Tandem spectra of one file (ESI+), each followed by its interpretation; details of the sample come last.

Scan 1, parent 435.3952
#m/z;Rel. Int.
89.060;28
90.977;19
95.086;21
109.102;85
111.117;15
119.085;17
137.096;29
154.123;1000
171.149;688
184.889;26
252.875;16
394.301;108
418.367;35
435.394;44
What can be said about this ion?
The ion is C27H51N2O2+. Observed at 10.3 min.
Peak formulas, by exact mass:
  109.102: C8H13+
  154.123: C9H16NO+
  171.149: C9H19N2O+
  435.394: C27H51N2O2+ precursor

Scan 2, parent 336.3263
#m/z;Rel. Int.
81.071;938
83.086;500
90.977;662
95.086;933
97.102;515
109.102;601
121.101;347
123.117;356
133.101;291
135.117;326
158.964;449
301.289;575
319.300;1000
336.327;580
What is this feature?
The ion is C22H42NO+. Observed at 10.3 min.
Peak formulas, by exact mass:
  81.071: C6H9+
  83.086: C6H11+
  95.086: C7H11+
  97.102: C7H13+
  109.102: C8H13+
  121.101: C9H13+
  123.117: C9H15+
  133.101: C10H13+
  135.117: C10H15+
  301.289: C22H37+ (loss of H2O + NH3)
  319.300: C22H39O+ (loss of NH3)
  336.327: C22H42NO+ precursor

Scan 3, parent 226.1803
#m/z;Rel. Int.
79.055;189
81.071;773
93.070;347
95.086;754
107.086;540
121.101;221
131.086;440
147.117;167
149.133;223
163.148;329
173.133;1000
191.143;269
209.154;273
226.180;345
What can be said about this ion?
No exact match. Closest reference: Brassylic acid, O=C(O)CCCCCCCCCCCC(=O)O ([M+H-H2O]+ 227.1642), shifted by -0.9840 (+HN -O). 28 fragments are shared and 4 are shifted. That gives C13H24NO2+. Likely change: O replaced by NH (such as acid to amide). The scaffold is a hypothesis. Observed at 10.4 min.
Peak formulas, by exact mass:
  79.055: C6H7+ (loss of C7H17NO2)
  81.071: C6H9+ (loss of C7H15NO2)
  93.070: C7H9+ (loss of C6H15NO2)
  95.086: C7H11+ (loss of C6H13NO2)
  107.086: C8H11+ (loss of C5H13NO2)
  121.101: C9H13+ (loss of C4H11NO2)
  131.086: C10H11+ (loss of C3H13NO2)
  147.117: C11H15+ (loss of C2H9NO2)
  149.133: C11H17+ (loss of C2H7NO2)
  163.148: C12H19+ (loss of CH5NO2)
  173.133: C13H17+ (loss of 2 H2O + NH3)
  191.143: C13H19O+ (loss of H2O + NH3)
  209.154: C13H21O2+ (loss of NH3)
  226.180: C13H24NO2+ precursor

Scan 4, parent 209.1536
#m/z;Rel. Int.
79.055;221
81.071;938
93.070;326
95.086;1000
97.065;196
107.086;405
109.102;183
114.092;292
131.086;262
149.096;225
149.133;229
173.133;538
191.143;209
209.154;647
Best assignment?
The ion is C13H21O2+. May be an in-source fragment of scan 3. Observed at 10.5 min.
Peak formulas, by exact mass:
  79.055: C6H7+ (loss of C7H14O2)
  81.071: C6H9+ (loss of C7H12O2)
  93.070: C7H9+ (loss of C6H12O2)
  95.086: C7H11+ (loss of C6H10O2)
  97.065: C6H9O+ (loss of C7H12O)
  107.086: C8H11+ (loss of C5H10O2)
  109.102: C8H13+ (loss of C5H8O2)
  131.086: C10H11+ (loss of C3H10O2)
  149.096: C10H13O+ (loss of C3H8O)
  149.133: C11H17+ (loss of C2H4O2)
  173.133: C13H17+ (loss of 2 H2O)
  191.143: C13H19O+ (loss of H2O)
  209.154: C13H21O2+ precursor

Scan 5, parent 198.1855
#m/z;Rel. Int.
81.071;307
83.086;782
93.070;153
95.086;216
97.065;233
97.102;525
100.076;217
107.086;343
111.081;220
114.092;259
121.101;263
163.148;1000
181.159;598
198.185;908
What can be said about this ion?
Level 3: related to the [M+H-H2O]+ ion of 3-hydroxylauric acid, CCCCCCCCCC(O)CC(=O)O, with +HN -O (-0.9840 Da). 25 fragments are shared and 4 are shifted. That gives C12H24NO+. Most simply O replaced by NH (such as acid to amide), position undetermined. Observed at 10.5 min.
Peak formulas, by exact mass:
  81.071: C6H9+ (loss of C6H15NO)
  83.086: C6H11+ (loss of C6H13NO)
  93.070: C7H9+ (loss of C5H15NO)
  95.086: C7H11+ (loss of C5H13NO)
  97.065: C6H9O+ (loss of C6H15N)
  97.102: C7H13+ (loss of C5H11NO)
  100.076: C5H10NO+ (loss of C7H14)
  107.086: C8H11+ (loss of C4H13NO)
  111.081: C7H11O+ (loss of C5H13N)
  114.092: C6H12NO+ (loss of C6H12)
  121.101: C9H13+ (loss of C3H11NO)
  163.148: C12H19+ (loss of H2O + NH3)
  181.159: C12H21O+ (loss of NH3)
  198.185: C12H24NO+ precursor

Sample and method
Species: Mus musculus
Mass spectrometer: Q Exactive
Preparation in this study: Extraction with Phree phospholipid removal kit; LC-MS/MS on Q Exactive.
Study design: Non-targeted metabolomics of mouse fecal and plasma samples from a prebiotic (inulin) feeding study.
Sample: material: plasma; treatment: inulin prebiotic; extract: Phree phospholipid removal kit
Project: Plasma and Fecal Samples
Tags: metabolomics, plasma
Repository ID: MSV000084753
